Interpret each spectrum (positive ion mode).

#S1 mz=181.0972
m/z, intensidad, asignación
70.0659, 311, 
79.0550, 477, C6H7+
84.0815, 690, C5H10N+
91.0548, 583, C7H7+
92.0500, 1080, C6H6N+
93.0705, 720, C7H9+
95.0500, 305, 
107.0859, 367, 
110.0605, 716, C6H8NO+
119.0492, 342, 
120.0687, 987, 
120.0815, 803, C8H10N+
121.0654, 529, C8H9O+
121.0767, 2734, C7H9N2+
121.0848, 1667, 
122.0606, 436, C7H8NO+
123.0447, 465, C7H7O2+
133.0761, 3532, C8H9N2+
134.0837, 319, 
135.0809, 473, 
135.0920, 1067, C8H11N2+
136.0760, 1743, C8H10NO+
137.0709, 904, C7H9N2O+
145.0764, 1212, C9H9N2+
163.0871, 9999, C9H11N2O+
164.0711, 477, C9H10NO2+
164.0896, 452, 
181.0970, 4199, C9H13N2O2+ (precursor)
-> Ion formula C9H13N2O2+; adduct and structure open. Confidence 0.97. Retention time: 146 s. Collision energy 40.

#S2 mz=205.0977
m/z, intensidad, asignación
68.0492, 239, 
68.0534, 132, 
74.0243, 180, C2H4NO2+
91.0550, 104, C7H7+
115.0547, 208, C9H7+
117.0703, 216, C9H9+
118.0653, 3574, C8H8N+ (piece *c1c[nH]c2ccccc12)
119.0683, 194, 
130.0652, 256, C9H8N+ indolylmethyl (quinolinium)
132.0811, 947, C9H10N+ (piece *Cc1c[nH]c2ccccc12)
142.0655, 378, C10H8N+
143.0733, 493, 
144.0812, 1972, C10H10N+
145.0844, 138, 
146.0603, 9125, C9H8NO+
147.0638, 564, 
149.0234, 100, 
159.0918, 1022, C10H11N2+ tryptophan immonium
160.0761, 154, C10H10NO+
170.0601, 632, C11H8NO+
178.0493, 459, 
188.0706, 9999, C11H10NO2+
189.0740, 640, 
205.0976, 274, C11H13N2O2+ (precursor)
-> C11H12N2O2, seen as [M+H]+. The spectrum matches Tryptophan, NC(Cc1c[nH]c2ccccc12)C(=O)O (MSI level 2). Retention time: 137 s. Collision energy 40.

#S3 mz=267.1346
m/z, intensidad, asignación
56.0503, 1979, C3H6N+
58.0659, 466, C3H8N+
70.0659, 1485, C4H8N+
72.0815, 2324, C4H10N+
74.0608, 9999, C3H8NO+
82.0658, 360, 
84.0451, 553, C4H6NO+
84.0813, 2087, C5H10N+
86.0971, 767, C5H12N+
91.0547, 363, C7H7+
94.0658, 319, 
95.0608, 377, 
96.0449, 415, C5H6NO+
110.0720, 306, 
112.0872, 403, 
116.0708, 382, C5H10NO2+
120.0811, 5991, C8H10N+
121.0765, 450, 
136.0757, 380, C8H10NO+
137.0602, 828, C8H9O2+
166.0867, 4394, C9H12NO2+
167.0815, 842, 
168.0652, 465, 
203.1188, 328, C12H15N2O+
221.1290, 1113, C12H17N2O2+
221.1636, 424, 
249.1243, 782, C13H17N2O3+
267.1340, 4814, C13H19N2O4+ (precursor)
-> C13H18N2O4, [M+H]+: H-Thr-Phe-OH or an isomer (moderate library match). CC(O)C(N)C(=O)NC(Cc1ccccc1)C(=O)O. Retention time: 136 s. Collision energy 40.

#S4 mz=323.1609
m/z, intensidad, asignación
70.0658, 842, C4H8N+
72.0815, 393, 
84.0451, 223, 
84.0813, 1039, C5H10N+
86.0971, 579, C5H12N+
110.0720, 211, 
116.0709, 234, 
117.0701, 271, 
120.0811, 377, 
132.0810, 168, 
144.0811, 9999, C10H10N+
145.0847, 270, 
151.1232, 624, C9H15N2+
152.1265, 566, 
156.0809, 510, C11H10N+
174.0764, 494, C7H12NO4+
185.1074, 1004, C12H13N2+
189.0545, 172, 
207.0656, 370, 
236.1840, 332, 
258.1122, 165, 
276.1230, 832, C15H18NO4+
279.2271, 530, 
281.2049, 281, 
287.1393, 171, 
288.1238, 623, C16H18NO4+
305.1503, 2281, C16H21N2O4+
323.1606, 1789, C16H23N2O5+ (precursor)
-> C16H23N2O5+; most likely C16H22N2O5 as [M+H]+. No structure assigned. Confidence 0.93. Retention time: 139 s. Collision energy 40.
Ranked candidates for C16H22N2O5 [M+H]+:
7% OCC1OC(O)C(NCCc2c[nH]c3ccccc23)C(O)C1O (in silico)
6% NCCc1cn(C2OC(CO)C(O)C(O)C2O)c2ccccc12
3% OCC1OC(NCCc2c[nH]c3ccccc23)C(O)C(O)C1O (in silico)
84% other

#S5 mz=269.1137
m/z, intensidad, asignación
67.0551, 384, 
70.0658, 1683, C4H8N+
72.0815, 319, 
80.0501, 496, C5H6N+
82.0659, 520, C5H8N+
84.0450, 288, 
84.0813, 2768, C5H10N+
86.0969, 576, C5H12N+
110.0720, 387, 
116.0709, 512, C5H10NO2+
117.0702, 291, 
120.0809, 343, 
126.0552, 817, C6H8NO2+
130.0867, 433, C6H12NO2+
134.0963, 9999, C9H12N+
160.0761, 725, C10H10NO+
161.1075, 2790, C10H13N2+
162.0916, 343, 
178.0863, 7895, C10H12NO2+
179.1178, 520, C10H15N2O+
179.1542, 288, 
197.1288, 1150, C10H17N2O2+
205.0975, 7328, C11H13N2O2+
223.1079, 1940, C11H15N2O3+
223.1413, 333, 
225.1236, 472, C11H17N2O3+
251.1034, 388, 
269.1139, 2768, C12H17N2O5+ (precursor)
-> C12H17N2O5+; most likely C12H16N2O5 as [M+H]+. No structure assigned. Confidence 0.95. Retention time: 144 s. Collision energy 40.
Ranked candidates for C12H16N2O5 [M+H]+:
18% NC(CCCCn1c(C=O)ccc1C(=O)O)C(=O)O (in silico)
82% other

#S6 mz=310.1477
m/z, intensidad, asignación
55.0551, 135, 
56.0504, 168, 
58.9957, 967, C2H3S+
69.0707, 117, 
70.0658, 831, C4H8N+
72.0815, 282, 
81.0345, 110, 
82.0660, 105, 
84.0451, 146, 
84.0813, 1549, C5H10N+
86.0968, 511, C5H12N+
86.9904, 737, C3H3OS+
91.0547, 109, 
95.0608, 108, 
100.0221, 5058, C4H6NS+
100.0763, 407, C5H10NO+
105.0008, 1493, C3H5O2S+
105.0702, 128, 
110.0606, 117, 
110.0718, 210, 
116.0709, 321, 
120.0809, 248, 
130.0862, 110, 
146.0275, 8241, C5H8NO2S+
147.0308, 99, 
204.1020, 111, 
264.1419, 158, 
310.1473, 9999, C16H24NO3S+ (precursor)
-> Formula only (level 4): C16H23NO3S, [M+H]+. Retention time: 144 s. Collision energy 40.

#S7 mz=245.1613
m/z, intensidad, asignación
56.0503, 190, 
58.0659, 155, 
67.0551, 174, 
69.0706, 305, 
70.0659, 633, C4H8N+
72.0815, 247, 
84.0450, 218, 
84.0815, 1003, C5H10N+
85.0654, 213, 
86.0606, 453, C4H8NO+
86.0719, 256, 
86.0969, 2320, C5H12N+
114.0664, 9999, C4H8N3O+
115.0504, 433, C4H7N2O2+
115.0698, 186, 
126.0916, 131, 
128.1073, 141, 
132.1024, 646, C6H14NO2+
140.1078, 132, 
142.1591, 144, 
144.0808, 274, 
182.0636, 201, 
182.1302, 139, 
199.1087, 449, C9H15N2O3+
203.1398, 247, 
227.1384, 177, 
228.0689, 200, 
245.1629, 2654, C10H21N4O3+ (precursor)
-> C10H21N4O3+; most likely C10H20N4O3 as [M+H]+. No structure assigned. Confidence 0.95. Retention time: 136 s. Collision energy 40.
Ranked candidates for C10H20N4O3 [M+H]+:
10% CCC(C)C(NC(=O)CN(C)C(=N)N)C(=O)O
10% CC(C)CC(NC(=O)CN(C)C(=N)N)C(=O)O
80% other

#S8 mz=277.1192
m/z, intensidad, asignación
56.0516, 365, 
70.0673, 1372, 
72.0829, 614, 
84.0465, 788, 
84.0830, 1440, 
86.0985, 633, 
91.0565, 360, 
103.0563, 920, 
107.0511, 601, 
118.0656, 1257, C8H8N+
120.0810, 1692, C8H10N+
130.0655, 503, C9H8N+
131.0494, 419, C9H7O+
132.0812, 1059, C9H10N+
144.0814, 729, C10H10N+
146.0601, 2223, C9H8NO+
166.0868, 497, C9H12NO2+
168.0807, 2163, C12H10N+
185.1077, 4069, C12H13N2+
188.0709, 2474, C11H10NO2+
199.0865, 579, C12H11N2O+
218.0811, 326, C12H12NO3+
231.0797, 672, 
231.1126, 5703, C13H15N2O2+
231.1417, 346, 
245.0925, 1311, C13H13N2O3+
259.1075, 663, C14H15N2O3+
277.1187, 9999, C14H17N2O4+ (precursor)
-> C14H17N2O4+; most likely C14H16N2O4 as [M+H]+. No structure assigned. Confidence 0.92. Retention time: 140 s. Collision energy 40.
Ranked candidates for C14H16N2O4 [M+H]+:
9% N#CCCC(NC(Cc1ccccc1)C(=O)O)C(=O)O (in silico)
4% 2-(1-carboxyethylamino)-3-(1H-indol-3-yl)propanoic acid, CC(NC(Cc1c[nH]c2ccccc12)C(=O)O)C(=O)O
87% other

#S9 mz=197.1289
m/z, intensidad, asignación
56.0503, 345, 
67.0550, 317, 
68.0502, 495, C4H6N+
69.0708, 325, 
70.0659, 648, C4H8N+
80.0501, 420, C5H6N+
82.0658, 427, C5H8N+
83.0611, 994, C4H7N2+
84.0450, 549, C4H6NO+
84.0813, 5546, C5H10N+
86.0970, 554, C5H12N+
109.0766, 258, 
120.0810, 344, 
123.0920, 271, 
125.0714, 405, C6H9N2O+
130.0864, 1142, C6H12NO2+
134.0967, 9999, C9H12N+
135.1002, 482, 
137.0709, 369, 
151.0865, 669, C8H11N2O+
151.1230, 287, 
152.0713, 272, 
152.1067, 316, 
153.1023, 580, C8H13N2O+
179.0819, 384, 
179.1177, 358, 
180.1012, 267, 
197.1288, 4138, C10H17N2O2+ (precursor)
-> Ion formula C10H17N2O2+; adduct and structure open. Confidence 0.97. Retention time: 140 s. Collision energy 40.

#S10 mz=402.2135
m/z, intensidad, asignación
57.0707, 233, 
58.0659, 607, C3H8N+
67.0550, 381, 
70.0658, 1902, C4H8N+
72.0816, 738, C4H10N+
73.0291, 227, 
81.0705, 2522, C6H9+
84.0450, 315, 
84.0814, 3122, C5H10N+
85.0653, 276, 
86.0969, 947, C5H12N+
95.0860, 446, C7H11+
99.0445, 1391, C5H7O2+
101.0239, 1083, C4H5O3+
102.0917, 1348, C5H12NO+
110.0719, 384, 
116.0709, 501, C5H10NO2+
123.1172, 3425, C9H15+
129.1024, 215, 
130.0864, 273, 
134.0963, 365, 
144.0811, 553, C10H10N+
145.0497, 5571, C6H9O4+
162.0766, 527, C6H12NO4+
202.1073, 9999, C9H16NO4+
203.1111, 223, 
228.1231, 452, C11H18NO4+
402.2123, 7446, C19H32NO8+ (precursor)
-> C19H32NO8+; most likely C19H31NO8 as [M+H]+. No structure assigned. Confidence 0.92. Retention time: 141 s. Collision energy 40.
Ranked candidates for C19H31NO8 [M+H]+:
21% CC1(C)CC(OC(=O)CCC(=O)O)CC(C)(C)N1CCOC(=O)CCC(=O)O (in silico)
79% other

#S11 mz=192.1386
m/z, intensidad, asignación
58.0659, 378, C3H8N+
70.0659, 123, C4H8N+
81.0705, 149, C6H9+
84.0813, 513, C5H10N+
86.0066, 179, 
86.0606, 168, C4H8NO+
91.0549, 137, C7H7+
102.0919, 273, C5H12NO+
105.0009, 126, 
105.0702, 1083, C8H9+
118.0654, 166, C8H8N+
119.0731, 606, C8H9N+•
120.0813, 216, C8H10N+
123.1174, 120, C9H15+
132.0119, 190, 
132.0482, 148, 
132.0809, 340, C9H10N+
133.0653, 1344, C9H9O+
145.0497, 138, 
146.0277, 175, 
146.0603, 405, 
146.0962, 380, C10H12N+
147.0914, 114, 
148.0758, 121, C9H10NO+
148.1123, 2236, C10H14N+
149.1163, 126, 
163.0991, 203, 
192.1380, 9999, C12H18NO+ (precursor)
-> Ion formula C12H18NO+; adduct and structure open. Confidence 0.95. Retention time: 136 s. Collision energy 40.

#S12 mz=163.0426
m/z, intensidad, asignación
53.0394, 202, 
55.0187, 253, 
55.0551, 158, 
57.0344, 311, 
57.0707, 424, C4H9+
61.0114, 9999, C2H5S+
69.0343, 590, C4H5O+
75.0270, 8080, C3H7S+
79.0548, 337, 
84.0812, 267, 
87.0446, 206, 
89.0604, 234, 
91.0548, 318, 
93.0704, 208, 
95.0495, 485, C6H7O+
97.0289, 1407, C5H5O2+
103.0217, 615, C4H7OS+
103.0547, 209, 
107.0494, 184, 
107.0861, 206, 
117.0700, 174, 
121.0653, 237, 
131.0496, 195, 
133.0284, 677, 
135.0443, 805, 
136.0763, 467, 
145.0322, 755, C6H9O2S+
163.0389, 3703, 
-> Ion formula C6H11O3S+; adduct and structure open. Confidence 1.00. Retention time: 138 s. Collision energy 40.

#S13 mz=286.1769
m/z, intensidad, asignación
56.0503, 271, 
68.0501, 238, 
69.0708, 303, 
70.0659, 9999, C4H8N+
72.0815, 765, C4H10N+
81.0705, 196, 
82.0659, 236, 
84.0451, 335, 
84.0815, 1748, C5H10N+
86.0608, 213, 
86.0971, 2588, C5H12N+
110.0607, 182, 
110.0718, 244, 
116.0712, 3205, C5H10NO2+
127.0868, 1842, C6H11N2O+
128.0708, 425, C6H10NO2+
130.0867, 187, 
133.0319, 233, 
143.1180, 771, C7H15N2O+
144.1022, 334, 
155.0814, 1714, C7H11N2O2+
171.1127, 243, 
223.1072, 490, 
229.1557, 348, 
254.1503, 193, 
268.1720, 180, 
269.1139, 339, 
286.1772, 1985, C13H24N3O4+ (precursor)
-> C13H24N3O4+; most likely C13H23N3O4 as [M+H]+. No structure assigned. Confidence 0.96. Retention time: 140 s. Collision energy 40.
Ranked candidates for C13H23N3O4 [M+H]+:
15% Gly-Pro-Ile, CCC(C)C(NC(=O)C1CCCN1C(=O)CN)C(=O)O
10% Gly-Pro-Leu, CC(C)CC(NC(=O)C1CCCN1C(=O)CN)C(=O)O
75% other

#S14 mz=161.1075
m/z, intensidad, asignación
73.0290, 230, 
84.0814, 102, 
91.0547, 129, 
105.0701, 146, 
116.0498, 211, 
117.0702, 381, 
133.0652, 117, 
134.0605, 238, 
134.0966, 713, C9H12N+
143.0731, 210, 
144.0451, 267, 
144.0810, 9999, C10H10N+
145.0843, 470, 
161.1070, 296, C10H13N2+ (precursor)
-> Ion formula C10H13N2+; adduct and structure open. Confidence 1.00. Retention time: 145 s. Collision energy 40.

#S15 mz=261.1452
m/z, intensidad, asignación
56.0504, 492, C3H6N+
69.0706, 324, 
70.0659, 170, 
72.0815, 125, 
74.0608, 116, 
84.0451, 6865, C4H6NO+
84.0814, 380, 
85.0291, 112, 
86.0608, 279, C4H8NO+
86.0971, 9999, C5H12N+
87.1002, 136, 
102.0554, 416, C4H8NO2+
114.0557, 159, 
120.0811, 109, 
130.0503, 1108, C5H8NO3+
132.1023, 6064, C6H14NO2+
133.1055, 132, 
142.0500, 399, C6H8NO3+
152.1067, 189, C9H14NO+
169.0859, 181, C9H13O3+
170.1186, 150, C9H16NO2+
197.1289, 397, 
198.1125, 1252, C10H16NO3+
215.1402, 128, 
243.1345, 468, C11H19N2O4+
244.1176, 1243, 
261.1464, 2165, C11H21N2O5+ (precursor)
-> Neutral formula C11H20N2O5 ([M+H]+); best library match gamma-Glutamylleucine, SMILES CC(C)CC(N=C(O)CCC(N)C(=O)O)C(=O)O. Stereochemistry is not determined. Retention time: 139 s. Collision energy 40.

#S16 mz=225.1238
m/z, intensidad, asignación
55.0551, 312, 
56.0502, 299, 
67.0550, 296, 
68.0502, 279, 
69.0706, 460, C5H9+
70.0659, 1058, C4H8N+
72.0815, 290, 
80.0501, 400, 
82.0658, 498, C5H8N+
84.0451, 673, C4H6NO+
84.0813, 3449, C5H10N+
86.0971, 815, C5H12N+
91.0548, 281, 
112.0508, 413, 
120.0811, 335, 
125.0473, 293, 
126.0551, 1972, C6H8NO2+
130.0865, 537, C6H12NO2+
134.0967, 9999, C9H12N+
135.1002, 420, 
161.1075, 6547, C10H13N2+
162.1113, 442, 
179.1178, 1158, C10H15N2O+
180.1008, 3127, 
197.1288, 1953, C10H17N2O2+
207.1143, 541, C11H15N2O2+
208.0956, 394, 
225.1244, 2458, C11H17N2O3+ (precursor)
-> Ion formula C11H17N2O3+; adduct and structure open. Confidence 0.98. Retention time: 139 s. Collision energy 40.

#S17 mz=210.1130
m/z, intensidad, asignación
55.0551, 257, 
69.0708, 1273, C5H9+
70.0659, 681, C4H8N+
72.0814, 454, C4H10N+
73.0655, 598, C4H9O+
80.0502, 222, 
81.0454, 230, 
84.0813, 712, C5H10N+
86.0970, 259, 
91.0549, 214, 
96.0449, 9999, C5H6NO+
97.0480, 296, 
110.0605, 243, 
120.0810, 210, 
121.0653, 189, 
122.0965, 301, 
136.0761, 357, 
140.0340, 407, C6H6NO3+
147.0912, 235, 
148.1124, 276, 
151.1228, 214, 
164.0706, 302, 
164.1066, 271, 
165.1022, 277, 
192.1016, 236, 
193.0973, 313, 
193.1341, 280, 
210.1125, 8817, C11H16NO3+ (precursor)
-> Best ion formula, uncertain: C11H16NO3+. Confidence 0.58. Retention time: 140 s. Collision energy 40.
Ranked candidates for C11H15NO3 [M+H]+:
11% 6-(4-oxo-1-pyridinyl)hexanoic acid, O=C(O)CCCCCn1ccc(=O)cc1
5% 6-pyridin-3-yloxyhexanoic acid, O=C(O)CCCCCOc1cccnc1
84% other

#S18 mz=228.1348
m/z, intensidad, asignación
55.0551, 323, C4H7+
56.0503, 201, 
69.0708, 792, C5H9+
70.0659, 3786, C4H8N+
72.0815, 810, C4H10N+
82.0659, 265, 
84.0451, 451, C4H6NO+
84.0813, 1288, C5H10N+
86.0971, 6254, C5H12N+
87.0560, 354, C3H7N2O+
87.1002, 218, 
98.0719, 298, C4H8N3+
100.0763, 219, 
111.0920, 189, 
114.0663, 934, C4H8N3O+
116.0711, 6782, C5H10NO2+
126.0665, 2044, C5H8N3O+
129.1024, 193, 
136.0761, 222, 
140.0822, 951, C6H10N3O+
182.1286, 6386, C9H16N3O+
183.0764, 413, C8H11N2O3+
183.0924, 585, 
183.1134, 368, C9H15N2O2+
183.1324, 262, 
200.1406, 204, 
210.1109, 693, 
228.1347, 9999, C10H18N3O3+ (precursor)
-> C10H18N3O3+; most likely C10H17N3O3 as [M+H]+. No structure assigned. Confidence 0.76. Retention time: 137 s. Collision energy 40.
Ranked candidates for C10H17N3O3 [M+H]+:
19% CCC(C)C(NC(=O)C=CC(=N)N)C(=O)O (in silico)
81% other

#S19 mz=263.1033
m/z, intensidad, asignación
56.0503, 526, C3H6N+
70.0658, 4675, C4H8N+
72.0815, 447, C4H10N+
84.0451, 737, C4H6NO+
84.0813, 1473, C5H10N+
86.0971, 3540, 
87.1003, 354, 
102.0919, 367, 
110.0719, 433, 
116.0709, 2413, C5H10NO2+
118.0653, 3108, C8H8N+
120.0810, 2607, C8H10N+
130.0652, 448, C9H8N+
132.0811, 1871, C9H10N+
132.1019, 392, 
143.0731, 451, 
144.0811, 2369, C10H10N+
146.0603, 7587, C9H8NO+
150.0586, 401, 
158.0840, 370, 
160.0760, 408, C10H10NO+
170.0600, 717, C11H8NO+
182.0606, 411, C12H8NO+
188.0706, 9999, C11H10NO2+
202.0870, 909, C12H12NO2+
217.0970, 888, C12H13N2O2+
246.0760, 673, C13H12NO4+
263.1042, 1345, C13H15N2O4+ (precursor)
-> C13H15N2O4+; most likely C13H14N2O4 as [M+H]+. No structure assigned. Confidence 0.93. Retention time: 139 s. Collision energy 40.

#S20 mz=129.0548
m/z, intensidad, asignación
55.0551, 1835, C4H7+
57.0343, 9999, C3H5O+
57.0708, 278, 
69.0704, 929, 
73.0650, 209, 
83.0498, 2861, C5H7O+
84.0448, 953, 
84.0815, 2986, 
101.0602, 5000, C5H9O2+
111.0443, 1209, C6H7O2+
112.0767, 254, 
129.0550, 8442, C6H9O3+ (precursor)
-> [M+H]+ of 4-Hydroxy-2,5-Dimethylfuran-3(2h)-One (C6H8O3); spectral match. CC1=C(O)C(=O)C(C)O1. Retention time: 145 s. Collision energy 40.

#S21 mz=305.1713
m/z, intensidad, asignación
56.0503, 446, C3H6N+
58.0660, 399, 
69.0707, 219, 
70.0659, 1061, C4H8N+
72.0815, 703, C4H10N+
82.0658, 1319, C5H8N+
84.0450, 367, 
84.0815, 1483, C5H10N+
86.0607, 239, 
86.0970, 1427, C5H12N+
100.0763, 9999, C5H10NO+
102.0553, 187, 
105.0701, 259, 
110.0719, 193, 
112.1128, 165, 
116.0712, 760, C5H10NO2+
120.0811, 215, 
128.0706, 394, 
130.0864, 419, C6H12NO2+
132.1020, 795, C6H14NO2+
146.0813, 4658, C6H12NO3+
156.0658, 247, 
158.1180, 231, 
169.1341, 189, 
215.1390, 173, 
241.1551, 239, 
259.1651, 2021, C12H23N2O4+
287.1606, 807, C13H23N2O5+
-> C13H25N2O6+; most likely C13H24N2O6 as [M+H]+. No structure assigned. Confidence 0.98. Retention time: 135 s. Collision energy 40.
Ranked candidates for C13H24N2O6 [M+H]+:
5% CCC(C)C(NC(=O)C(NC(C)C(=O)O)C(C)O)C(=O)O (in silico)
5% CCC(C)C(NC(=O)C(C)NC(C(=O)O)C(C)O)C(=O)O (in silico)
90% other

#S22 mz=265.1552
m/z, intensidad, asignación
55.0551, 170, 
70.0658, 936, C4H8N+
72.0816, 1621, C4H10N+
82.0659, 171, 
84.0814, 1001, C5H10N+
86.0969, 345, C5H12N+
91.0549, 201, 
93.0703, 213, 
103.0549, 454, C8H7+
116.0712, 306, 
118.0864, 183, C5H12NO2+
120.0810, 9999, C8H10N+
121.0843, 268, 
122.0714, 169, 
130.0865, 365, 
133.0759, 215, 
137.0600, 465, 
145.0288, 360, 
162.0912, 200, 
177.0557, 568, 
177.0665, 630, 
203.0450, 310, 
219.0769, 189, 
219.1500, 304, C13H19N2O+
221.0556, 1151, 
247.0708, 1429, 
247.1107, 154, 
265.1559, 2137, C14H21N2O3+ (precursor)
-> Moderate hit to Phenylalanylvaline, CC(C)C(NC(=O)C(N)Cc1ccccc1)C(=O)O; C14H20N2O3 as [M+H]+. The formula is firmer than the structure. Retention time: 142 s. Collision energy 40.

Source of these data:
Species: Mus musculus
MS platform: ABI Sciex 5600 TripleTOF
Sample: material: Feces; treatment: ovariectomy plus saline injection; chromatography: Reversed phase; ACQUITY UPLC BEH C18 (100 x 2.1mm,1.7um)
Title: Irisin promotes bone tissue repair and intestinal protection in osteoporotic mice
